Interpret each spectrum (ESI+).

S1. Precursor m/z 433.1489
strong (>30%): 156.080 [C11H10N+] 185.107 [C12H13N2+] 197.108 [C13H13N2+]
medium (5-30%): 120.045 [C7H6NO+] 129.069 [C10H9+] 130.062 [C4H8N3O2+] 147.055 [C8H7N2O+] 148.043 155.073 168.083 [C12H10N+] 169.072 [C6H9N4O2+] 170.059 [C11H8NO+] 170.088 182.086 183.090 186.110 196.098 [C10H14NO3+] 198.111 213.103 [C13H13N2O+] 224.096 225.104 [C14H13N2O+] 241.093 [C9H13N4O4+] 242.110 257.106 270.099 286.098 [C18H12N3O+] 287.101 [C15H15N2O4+]
weak (<5%): 130.029 143.068 181.087 [C10H13O3+] 185.048 228.058 252.088 [C12H14NO5+] 300.114 389.168 403.145
Assignment: C23H21N4O5+; most likely C23H20N4O5 as [M+H]+. No structure assigned. Likely class: Carboxylic acids and derivatives. Retention 182 s.
Ranked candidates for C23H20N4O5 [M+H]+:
  Tryptoquivaline G, CC1(C)C(=O)N2c3ccccc3C3(CC(n4cnc5ccccc5c4=O)C(=O)O3)C2N1O (0.30)
  other (0.70)

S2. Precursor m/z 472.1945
strong (>30%): 171.091 [C11H11N2+] 199.087 [C12H11N2O+] 256.108 [C14H14N3O2+]
medium (5-30%): 144.080 [C10H10N+] 172.094 200.091 454.183 [C26H24N5O3+]
weak (<5%): 130.065 [C9H8N+] 154.065 155.065 169.075 211.091 257.111 268.101
Assignment: The ion is C26H26N5O4+. Likely class: Diazanaphthalenes. Retention 168 s.
Ranked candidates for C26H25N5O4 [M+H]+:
  Norquinadoline A, CC(C)=C1NC(=O)C(CC2(O)c3ccccc3N3C(=O)C(C)NC32)n2c1nc1ccccc1c2=O (0.44)
  other (0.56)

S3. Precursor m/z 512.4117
strong (>30%): 89.060 [C4H9O2+] 133.085 [C6H13O3+] 327.200 [C14H31O8+]
medium (5-30%): 79.022 81.015 87.040 137.060 [C8H9O2+] 149.009 [C4H5O6+] 177.109 180.073 199.034 205.194 [C15H25+] 221.139 [C10H21O5+] 239.148 [C10H23O6+] 277.873 283.177 [C12H27O7+] 328.200 [C13H30NO8+] 427.969
weak (<5%): 84.046 192.088 [C7H14NO5+] 241.976 287.234 434.198 512.414 [precursor]
Assignment: C26H58NO8+; most likely C26H54O8 as [M+NH4]+. No structure assigned. Likely class: Organooxygen compounds. Retention 252 s.
Ranked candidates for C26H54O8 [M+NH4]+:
  Dodecylheptaglycol, CCCCCCCCCCCCOCCOCCOCCOCCOCCOCCOCCO (0.30)
  CCCCCCCCCCC(C)OCCOCCOCCOCCOCCOCCOCCO (in silico) (0.05)
  other (0.65)

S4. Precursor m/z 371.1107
strong (>30%): 298.046 313.070 [C17H13O6+]
medium (5-30%): 270.051 272.029 280.034 287.052 [C15H11O6+] 297.037 [C16H9O6+] 299.049 301.070 [C16H13O6+] 314.075 371.111 [precursor]
weak (<5%): 188.046 242.059 252.040 253.051 255.029 269.047 [C15H9O5+] 281.043 [C16H9O5+] 282.050 283.023 285.036 285.076 286.046 288.059 295.056 302.072 353.102
Assignment: C20H19O7+; most likely C20H18O7 as [M+H]+. No structure assigned. Likely class: Benzopyrans. Retention 255 s.

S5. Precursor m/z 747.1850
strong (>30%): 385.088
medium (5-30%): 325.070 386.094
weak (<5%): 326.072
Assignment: The ion is C36H36NaO16+. Retention 183 s.

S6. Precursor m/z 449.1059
strong (>30%): 303.050 [C15H11O7+]
medium (5-30%): 85.029 [C4H5O2+] 153.018 [C7H5O4+] 195.091 196.099 303.095 304.053 341.141 369.134 370.149
weak (<5%): 129.051 137.024 [C7H5O3+] 147.056 154.067 174.057 183.035 202.052 213.099 229.050 257.043 342.138
Assignment: The ion is C21H21O11+. Likely class: Flavonoids. Retention 136 s.

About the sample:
Instrument: Maxis II HD Bruker q-TOF
Preparation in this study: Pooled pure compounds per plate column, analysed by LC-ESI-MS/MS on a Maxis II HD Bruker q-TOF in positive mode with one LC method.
Study design: A spectral library of natural product standards from the NIH NGC collection, analysed by untargeted LC-MS/MS in positive ionization mode. Each run is a pooled well of pure compounds from a 96-well plate, so there are no experimental groups to compare.
Run type: standard
Title: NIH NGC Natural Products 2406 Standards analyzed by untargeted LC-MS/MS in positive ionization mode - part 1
